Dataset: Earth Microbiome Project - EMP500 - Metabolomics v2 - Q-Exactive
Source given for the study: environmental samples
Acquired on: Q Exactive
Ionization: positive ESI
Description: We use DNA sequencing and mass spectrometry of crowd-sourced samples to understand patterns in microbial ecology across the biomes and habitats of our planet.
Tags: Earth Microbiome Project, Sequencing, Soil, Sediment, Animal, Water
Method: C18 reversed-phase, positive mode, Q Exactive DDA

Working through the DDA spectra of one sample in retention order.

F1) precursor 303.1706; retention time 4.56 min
303.1701:100[C17H23N2O3+ precursor] 243.1493:88[C15H19N2O+ (loss of C2H4O2)] 166.0863:15[C9H12NO2+] 180.1019:11[C10H14NO2+] 243.1142:7 148.0755:6[C9H10NO+] 230.1407:6 124.0758:6[C7H10NO+] 285.1232:5 257.1285:4[C15H17N2O2+ (loss of C2H6O)] 285.1590:4 105.0699:3 133.1011:3
Which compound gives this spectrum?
Composition C17H23N2O3+; not identified further. Class: Tetrapyrroles and derivatives.

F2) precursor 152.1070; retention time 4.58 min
152.1070:100[C9H14NO+ precursor] 96.0808:21[C6H10N+ (loss of C3H4O)] 124.1121:11[C8H14N+ (loss of CO)] 95.0730:3 134.0965:2[C9H12N+ (loss of H2O)] 93.0699:1[C7H9+ (loss of C2H5NO)] 107.0855:1[C8H11+ (loss of CH3NO)] 94.0649:1[C6H8N+ (loss of C3H6O)] 109.0886:1 91.0542:1[C7H7+ (loss of C2H7NO)] 137.0835:1
What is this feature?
Composition C9H14NO+; not identified further.

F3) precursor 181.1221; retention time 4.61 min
111.0441:100[C6H7O2+ (loss of C5H10)] 107.0855:29[C8H11+ (loss of C3H6O2)] 135.1168:26 145.1012:24[C11H13+ (loss of 2 H2O)] 135.0804:24[C9H11O+ (loss of C2H6O)] 163.1117:24[C11H15O+ (loss of H2O)] 125.0597:22[C7H9O2+ (loss of C4H8)] 55.0547:17[C4H7+] 93.0699:17[C7H9+ (loss of C4H8O2)] 181.1223:17[C11H17O2+ precursor] 95.0855:15[C7H11+ (loss of C4H6O2)] 83.0493:11[C5H7O+ (loss of C6H10O)] 57.0704:10[C4H9+] 121.1012:7 81.0701:7[C6H9+] 109.0648:6[C7H9O+ (loss of C4H8O)] 67.0546:6[C5H7+] 153.1274:5[C10H17O+ (loss of CO)] 121.0648:5[C8H9O+ (loss of C3H8O)] 113.0597:5[C6H9O2+ (loss of C5H8)] 85.0649:5[C5H9O+ (loss of C6H8O)] 111.0802:5[C7H11O+ (loss of C4H6O)]
What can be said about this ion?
C11H17O2+; most likely C11H16O2 as [M+H]+. No structure assigned.

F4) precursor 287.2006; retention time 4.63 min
287.2003:100[C19H27O2+ precursor] 269.1900:17[C19H25O+ (loss of H2O)] 229.1590:16[C16H21O+ (loss of C3H6O)] 251.1792:6[C19H23+ (loss of 2 H2O)] 227.1188:6 145.1013:5[C11H13+] 159.1167:5[C12H15+] 93.0700:5[C7H9+] 211.1480:5[C16H19+ (loss of C3H8O2)] 272.1154:4 210.0912:4 81.0700:4[C6H9+] 95.0856:4[C7H11+] 121.1010:4 161.0960:4[C11H13O+] 109.1010:4[C8H13+] 159.0799:4[C11H11O+] 149.1326:4[C11H17+] 243.1742:3[C17H23O+ (loss of C2H4O)] 107.0855:3[C8H11+] 173.1324:3[C13H17+] 157.1008:3[C12H13+]
What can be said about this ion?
Composition C19H27O2+; not identified further.
Candidates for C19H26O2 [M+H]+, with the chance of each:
- CC12CCC3C(C(=O)CC4CCCCC43C)C1C=CC2=O 0.07
- CC1=C2CCC3C(CC(=O)C4CC(=O)CCC43C)C2CC1 0.07
- CC12CCC3C(C(=O)CC4CCCCC43C)C1=CC(=O)C2 0.06
- CC12CC(=O)C3C(CC=C4CCCCC43C)C1CCC2=O (in silico) 0.06
- other 0.74

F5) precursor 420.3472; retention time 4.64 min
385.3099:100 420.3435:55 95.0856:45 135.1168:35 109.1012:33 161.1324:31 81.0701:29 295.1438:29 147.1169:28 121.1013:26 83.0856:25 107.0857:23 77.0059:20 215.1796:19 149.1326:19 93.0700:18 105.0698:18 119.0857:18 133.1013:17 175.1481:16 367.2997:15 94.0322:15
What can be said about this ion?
No annotation.

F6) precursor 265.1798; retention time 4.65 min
265.1792:100[C16H25O3+ precursor] 69.0338:30[C4H5O+] 247.1696:27[C16H23O2+ (loss of H2O)] 121.1011:26 205.1592:21[C14H21O+ (loss of C2H4O2)] 195.1742:20[C13H23O+ (loss of C3H2O2)] 153.0910:20[C9H13O2+] 95.0855:19[C7H11+] 81.0700:18[C6H9+] 229.1591:13[C16H21O+ (loss of 2 H2O)] 187.1481:13[C14H19+ (loss of C2H6O3)] 129.0544:13[C6H9O3+] 109.1011:12[C8H13+] 201.1640:11[C15H21+ (loss of CH2O2 + H2O)] 83.0856:11[C6H11+] 101.0598:10[C5H9O2+] 211.1479:10[C16H19+ (loss of 3 H2O)] 137.1328:9[C10H17+] 127.0752:9[C7H11O2+] 145.1010:9[C11H13+] 165.0910:8[C10H13O2+] 105.0698:8[C8H9+]
Annotation?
Composition C16H25O3+; not identified further.

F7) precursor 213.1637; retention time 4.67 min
213.1638:100[C16H21+ precursor] 157.1014:13[C12H13+ (loss of C4H8)] 171.1169:11[C13H15+ (loss of C3H6)] 143.0855:5[C11H11+ (loss of C5H10)] 105.0701:5[C8H9+] 145.1012:4[C11H13+ (loss of C5H8)] 119.0855:3[C9H11+ (loss of C7H10)] 93.0699:3[C7H9+] 185.1316:3 131.0855:3[C10H11+ (loss of C6H10)] 133.1013:2 95.0857:2[C7H11+] 129.0699:2[C10H9+ (loss of C6H12)] 81.0700:2[C6H9+] 141.0547:2 69.0702:2[C5H9+] 198.1400:2[C15H18+•] 73.0651:2 107.0855:2[C8H11+] 91.0542:1[C7H7+] 159.1170:1[C12H15+ (loss of C4H6)] 142.0774:1[C11H10+•]
Identity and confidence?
Composition C16H21+; not identified further.

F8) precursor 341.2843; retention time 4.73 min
341.2840:100[C24H37O+ precursor] 323.2734:90[C24H35+ (loss of H2O)] 135.1168:26 95.0855:25[C7H11+] 81.0701:25[C6H9+] 213.1639:19[C16H21+] 159.1170:18[C12H15+] 109.1012:17[C8H13+] 121.1013:16 107.0856:16[C8H11+] 227.1797:15[C17H23+] 149.1324:15[C11H17+] 133.1014:15 161.1324:14[C12H17+] 147.1169:14 145.1009:13[C11H13+] 93.0699:12[C7H9+] 199.1482:12[C15H19+] 119.0855:12[C9H11+] 105.0699:11[C8H9+] 173.1323:11[C13H17+] 187.1480:11[C14H19+]
What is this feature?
Composition C24H37O+; not identified further. Class: Steroids and steroid derivatives.
Candidates, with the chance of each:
- CC(CCC=O)C1CCC2C3CCC4CC(O)CCC4(C)C3=CCC12C as [M+H-H2O]+ 0.04
- CC(=O)CCCC1CCC2C3CC=C4CC(O)CCC4(C)C3CCC12C as [M+H-H2O]+ 0.03
- Lithocholic acid, CC(CCC(=O)O)C1CCC2C3CCC4CC(O)CCC4(C)C3CCC12C as [M+H-2H2O]+ 0.03
- other 0.90

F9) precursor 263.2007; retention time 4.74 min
263.2013:100[C17H27O2+ precursor] 149.1326:79[C11H17+] 107.0857:61[C8H11+] 121.1012:55 93.0699:53[C7H9+] 95.0856:47[C7H11+] 135.1168:44 81.0701:41[C6H9+] 109.1015:28[C8H13+] 133.1012:26 147.1165:25 105.0700:20[C8H9+] 245.1901:20[C17H25O+ (loss of H2O)] 119.0856:19[C9H11+] 67.0545:19[C5H7+] 55.0548:18[C4H7+] 245.1072:17 69.0702:16[C5H9+] 227.1792:14[C17H23+ (loss of 2 H2O)] 163.1478:13[C12H19+] 203.1789:13[C15H23+ (loss of C2H4O2)] 149.0958:12[C10H13O+]
Annotation?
Composition C17H27O2+; not identified further.

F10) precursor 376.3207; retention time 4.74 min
376.3210:100[C24H42NO2+ precursor] 359.2944:72[C24H39O2+ (loss of NH3)] 135.1168:63 149.1325:62[C11H17+] 95.0856:60[C7H11+] 81.0700:52[C6H9+] 109.1012:46[C8H13+] 163.1482:42[C12H19+] 121.1011:34 195.1379:27[C12H19O2+] 107.0855:26[C8H11+] 83.0857:20[C6H11+] 177.1636:19[C13H21+] 123.1166:18[C9H15+] 249.1850:17[C16H25O2+] 93.0699:16[C7H9+] 203.1799:16[C15H23+] 189.1636:15[C14H21+] 181.1225:13[C11H17O2+] 177.1273:13[C12H17O+] 263.2006:12[C17H27O2+] 67.0546:12[C5H7+]
Annotation?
Composition C24H42NO2+; not identified further. Class: Steroids and steroid derivatives.

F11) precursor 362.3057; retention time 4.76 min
362.3058:100[C23H40NO2+ precursor] 345.2790:55[C23H37O2+ (loss of NH3)] 121.1012:44 149.1326:39[C11H17+] 95.0855:32[C7H11+] 135.1168:31 163.1481:30[C12H19+] 81.0700:29[C6H9+] 109.1012:26[C8H13+] 285.2576:26[C21H33+ (loss of C2H7NO2)] 309.2580:22[C23H33+ (loss of 2 H2O + NH3)] 327.2681:21[C23H35O+ (loss of H2O + NH3)] 107.0855:17[C8H11+] 177.1636:16[C13H21+] 181.1223:16[C11H17O2+] 83.0856:14[C6H11+] 235.1697:13[C15H23O2+] 175.1481:12[C13H19+] 203.1792:12[C15H23+] 249.1853:10[C16H25O2+] 189.1640:10[C14H21+] 123.1170:10[C9H15+]
Annotation?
Composition C23H40NO2+; not identified further. Class: Steroids and steroid derivatives.

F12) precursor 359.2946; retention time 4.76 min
359.2943:100[C24H39O2+ precursor] 135.1168:66 95.0855:59[C7H11+] 81.0700:50[C6H9+] 149.1325:48[C11H17+] 121.1011:41 109.1012:36[C8H13+] 107.0855:35[C8H11+] 163.1481:26[C12H19+] 93.0699:22[C7H9+] 195.1378:22[C12H19O2+] 67.0546:16[C5H7+] 147.1167:16 181.1221:14[C11H17O2+] 133.1011:14 177.1274:13[C12H17O+] 83.0856:12[C6H11+] 189.1638:12[C14H21+] 123.1166:12[C9H15+] 249.1850:12[C16H25O2+] 119.0854:12[C9H11+] 161.1325:11[C12H17+]
Identity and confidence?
Composition C24H39O2+; not identified further. Class: Steroids and steroid derivatives.

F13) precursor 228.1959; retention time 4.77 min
95.0856:100[C7H11+] 109.1012:69[C8H13+] 175.1482:55[C13H19+ (loss of 2 H2O + NH3)] 81.0701:44[C6H9+] 83.0857:42[C6H11+] 67.0546:35[C5H7+] 97.1011:28[C7H13+] 69.0702:26[C5H9+] 193.1589:25[C13H21O+ (loss of H2O + NH3)] 133.1011:22 55.0547:20[C4H7+] 210.1846:17[C13H24NO+ (loss of H2O)] 119.0856:16[C9H11+] 111.0805:11[C7H11O+] 147.1167:10 151.1482:10[C11H19+ (loss of C2H7NO2)] 107.0857:9[C8H11+] 137.0959:9 93.0699:9[C7H9+] 97.0648:9[C6H9O+] 105.0700:8[C8H9+] 228.1958:8[C13H26NO2+ precursor]
What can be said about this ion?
Composition C13H26NO2+; not identified further. Class: Fatty Acyls.

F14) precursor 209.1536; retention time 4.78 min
133.1012:100 209.1535:34[C13H21O2+ precursor] 95.0855:29[C7H11+] 191.1429:27[C13H19O+ (loss of H2O)] 149.1327:23[C11H17+ (loss of C2H4O2)] 81.0700:22[C6H9+] 93.0700:21[C7H9+] 173.1326:21[C13H17+ (loss of 2 H2O)] 105.0699:16[C8H9+] 111.0804:14[C7H11O+ (loss of C6H10O)] 131.0857:14[C10H11+ (loss of C3H10O2)] 107.0855:13[C8H11+] 147.1166:8 145.1010:8[C11H13+ (loss of C2H8O2)] 91.0543:8[C7H7+] 163.1482:7[C12H19+ (loss of CH2O2)] 121.1011:7 97.0649:7[C6H9O+] 69.0702:6[C5H9+] 109.0649:5[C7H9O+] 149.0962:5[C10H13O+ (loss of C3H8O)] 123.0805:5[C8H11O+ (loss of C5H10O)]
Best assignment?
Composition C13H21O2+; not identified further.

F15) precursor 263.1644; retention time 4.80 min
263.1642:100[C16H23O3+ precursor] 207.1016:88[C12H15O3+ (loss of C4H8)] 179.1067:61[C11H15O2+ (loss of C5H8O)] 203.1430:27[C14H19O+ (loss of C2H4O2)] 109.0648:27[C7H9O+] 161.0961:24[C11H13O+] 121.1012:23 165.0911:17[C10H13O2+ (loss of C6H10O)] 93.0699:17[C7H9+] 81.0701:17[C6H9+] 107.0855:17[C8H11+] 71.0494:13[C4H7O+] 95.0855:12[C7H11+] 95.0491:11[C6H7O+] 135.0806:11[C9H11O+] 147.0806:10[C10H11O+] 133.1011:10 149.1326:10[C11H17+] 119.0855:10[C9H11+] 155.0705:10[C8H11O3+] 105.0699:9[C8H9+] 99.0439:8[C5H7O2+]
Best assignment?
Composition C16H23O3+; not identified further.

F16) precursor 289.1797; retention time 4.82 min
135.0803:100[C9H11O+] 173.0961:44[C12H13O+] 229.1586:38[C16H21O+ (loss of C2H4O2)] 109.0648:37[C7H9O+] 271.1693:36[C18H23O2+ (loss of H2O)] 107.0855:32[C8H11+] 185.1324:29[C14H17+] 187.1117:28[C13H15O+] 289.1808:26[C18H25O3+ precursor] 159.1168:26[C12H15+] 215.1068:22[C14H15O2+ (loss of C4H10O)] 145.1012:22[C11H13+] 93.0699:22[C7H9+] 137.0961:21[C9H13O+] 211.1482:19[C16H19+ (loss of C2H6O3)] 213.1273:18[C15H17O+ (loss of C3H8O2)] 119.0856:17[C9H11+] 151.0755:17[C9H11O2+] 173.1326:17[C13H17+] 95.0855:17[C7H11+] 81.0700:16[C6H9+] 149.0961:16[C10H13O+]
What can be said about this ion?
Composition C18H25O3+; not identified further.

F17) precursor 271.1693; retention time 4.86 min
161.1325:100[C12H17+] 175.1481:98[C13H19+ (loss of C5H4O2)] 109.1012:98[C8H13+] 149.1325:87[C11H17+] 81.0700:83[C6H9+] 215.1796:81[C16H23+ (loss of C2O2)] 95.0855:74[C7H11+] 271.1693:70[C18H23O2+ precursor] 107.0855:70[C8H11+] 147.1168:64 123.1168:58[C9H15+] 121.1012:57 159.1169:56[C12H15+] 135.1168:55 163.1481:51[C12H19+] 201.1636:50[C15H21+ (loss of C3H2O2)] 119.0855:47[C9H11+] 105.0699:45[C8H9+] 93.0700:43[C7H9+] 173.1325:41[C13H17+ (loss of C5H6O2)] 133.1012:35 145.1011:34[C11H13+]
What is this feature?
Composition C18H23O2+; not identified further.

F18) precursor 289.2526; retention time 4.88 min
81.0700:100[C6H9+] 149.1325:72[C11H17+] 95.0855:60[C7H11+] 107.0855:51[C8H11+] 109.1012:48[C8H13+] 289.2523:44[C20H33O+ precursor] 93.0699:32[C7H9+] 121.1011:30 135.1168:29 123.1168:25[C9H15+] 271.2419:21[C20H31+ (loss of H2O)] 161.1324:17[C12H17+] 175.1480:16[C13H19+] 147.1168:14 163.1481:14[C12H19+] 67.0546:12[C5H7+] 69.0702:11[C5H9+] 119.0854:10[C9H11+] 105.0699:10[C8H9+] 139.1117:9[C9H15O+] 137.1323:9[C10H17+] 133.1010:8
What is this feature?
Composition C20H33O+; not identified further.

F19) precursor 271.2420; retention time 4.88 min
271.2418:100[C20H31+ precursor] 161.1325:22[C12H17+] 109.1012:22[C8H13+] 175.1481:20[C13H19+ (loss of C7H12)] 149.1325:20[C11H17+] 215.1794:19[C16H23+ (loss of C4H8)] 81.0700:18[C6H9+] 95.0855:17[C7H11+] 147.1168:15 121.1012:14 123.1167:13[C9H15+] 107.0855:13[C8H11+] 159.1168:13[C12H15+] 135.1167:12 163.1482:11[C12H19+] 201.1635:11[C15H21+ (loss of C5H10)] 119.0855:10[C9H11+] 105.0699:9[C8H9+] 93.0699:9[C7H9+] 173.1325:8[C13H17+ (loss of C7H14)] 133.1011:8 145.1012:7[C11H13+]
Best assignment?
Composition C20H31+; not identified further.

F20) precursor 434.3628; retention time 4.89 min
399.3257:100[C27H43O2+ (loss of H2O + NH3)] 434.3629:44[C27H48NO3+ precursor] 95.0845:34 161.1325:33[C12H17+] 135.1168:33 81.0691:30[C6H9+] 109.1012:28[C8H13+] 121.1012:26 107.0855:26[C8H11+] 147.1168:25 149.1325:23[C11H17+] 309.1235:20 175.1482:19[C13H19+] 215.1795:18[C16H23+] 133.1011:15 163.1480:15[C12H19+] 119.0855:15[C9H11+] 93.0699:13[C7H9+] 243.2109:12[C18H27+] 203.1793:12[C15H23+] 97.1001:12 105.0699:12[C8H9+]
Best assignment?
Composition C27H48NO3+; not identified further. Class: Steroids and steroid derivatives.
Candidates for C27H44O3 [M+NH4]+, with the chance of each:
- 3-hydroxy-5-cholestenoic acid, CC(CCCC(C)C1CCC2C3CC=C4CC(O)CCC4(C)C3CCC12C)C(=O)O 0.30
- other 0.70

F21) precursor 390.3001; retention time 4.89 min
309.2576:100[C23H33+ (loss of CH7NO3)] 355.2634:63[C24H35O2+ (loss of H2O + NH3)] 372.2929:52 145.1012:43[C11H13+] 390.3005:38[C24H40NO3+ precursor] 337.2529:26[C24H33O+ (loss of 2 H2O + NH3)] 373.2734:25[C24H37O3+ (loss of NH3)] 149.1326:16[C11H17+] 107.0855:11[C8H11+] 201.1639:10[C15H21+] 215.1791:9[C16H23+] 95.0855:9[C7H11+] 199.1485:9[C15H19+] 81.0701:9[C6H9+] 147.1169:9 319.2419:9[C24H31+ (loss of H9NO3)] 161.1324:7[C12H17+] 121.1011:7 213.1639:7[C16H21+] 303.2324:7[C20H31O2+ (loss of C4H9NO)] 109.1012:7[C8H13+] 159.1168:6[C12H15+]
Annotation?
Composition C24H40NO3+; not identified further. Class: Steroids and steroid derivatives.
Candidates, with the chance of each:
- CC(CCC(=O)O)C1CCC2C3=CCC4CCCCC4(C)C3CC(=O)C21C as [M+NH4]+ (in silico) 0.07
- CC(CCC(=O)O)C1CCC2C3CCC4CC(N)CCC4(C)C3CC(=O)C12C as [M+H]+ (in silico) 0.03
- other 0.90

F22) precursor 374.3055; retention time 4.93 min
374.3060:100[C24H40NO2+ precursor] 357.2788:29[C24H37O2+ (loss of NH3)] 161.1325:17[C12H17+] 135.1168:14 147.1169:12 81.0701:11[C6H9+] 95.0856:10[C7H11+] 175.1484:10[C13H19+] 149.1326:10[C11H17+] 356.2662:9 121.1012:9 107.0856:9[C8H11+] 195.1377:9[C12H19O2+] 105.0699:8[C8H9+] 119.0856:7[C9H11+] 133.1012:7 109.1012:7[C8H13+] 93.0700:7[C7H9+] 275.2007:6[C18H27O2+ (loss of C6H13N)] 83.0857:5[C6H11+] 163.1483:5[C12H19+] 215.1794:5[C16H23+]
What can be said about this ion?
Composition C24H40NO2+; not identified further. Class: Steroids and steroid derivatives.

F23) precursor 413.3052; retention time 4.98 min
413.3062:100[C27H41O3+ precursor] 255.2104:34[C19H27+] 101.0597:30[C5H9O2+] 95.0856:21[C7H11+] 107.0855:20[C8H11+] 109.1010:19[C8H13+] 159.1170:17[C12H15+] 121.1010:15 161.1323:14[C12H17+] 147.1169:14 145.1010:14[C11H13+] 135.1167:14 81.0700:14[C6H9+] 133.1013:14 93.0698:14[C7H9+] 257.2258:12[C19H29+] 119.0854:12[C9H11+] 213.1637:11[C16H21+] 227.1802:11[C17H23+] 173.1325:11[C13H17+] 215.1800:10[C16H23+] 201.1641:10[C15H21+]
Which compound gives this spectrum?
Composition C27H41O3+; not identified further. Class: Steroids and steroid derivatives.

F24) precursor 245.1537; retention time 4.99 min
201.1273:100[C14H17O+ (loss of C2H4O)] 245.1534:95[C16H21O2+ precursor] 149.0961:69[C10H13O+ (loss of C6H8O)] 227.1430:38[C16H19O+ (loss of H2O)] 203.1430:35[C14H19O+ (loss of C2H2O)] 189.1272:11[C13H17O+ (loss of C3H4O)] 81.0700:7[C6H9+] 212.1193:6 185.1323:4[C14H17+ (loss of C2H4O2)] 175.1118:4[C12H15O+ (loss of C4H6O)] 131.0859:3 165.0911:3 186.1029:3 187.1121:3
Annotation?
Composition C16H21O2+; not identified further. Class: Benzopyrans.

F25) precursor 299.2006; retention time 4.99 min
299.2006:100[C20H27O2+ precursor] 95.0855:34[C7H11+] 171.1167:32[C13H15+] 143.0854:30[C11H11+] 93.0699:26[C7H9+] 119.0856:25[C9H11+] 131.0856:25[C10H11+] 105.0700:23[C8H9+] 129.0698:23[C10H9+] 157.1013:23[C12H13+] 107.0855:22[C8H11+] 81.0700:21[C6H9+] 91.0542:21[C7H7+] 281.1898:20[C20H25O+ (loss of H2O)] 185.1322:20[C14H17+] 97.0108:20 133.1011:20 145.1010:19[C11H13+] 169.1012:19[C13H13+] 137.0419:18 67.0546:17[C5H7+] 79.0544:17[C6H7+]
What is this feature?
Composition C20H27O2+; not identified further.
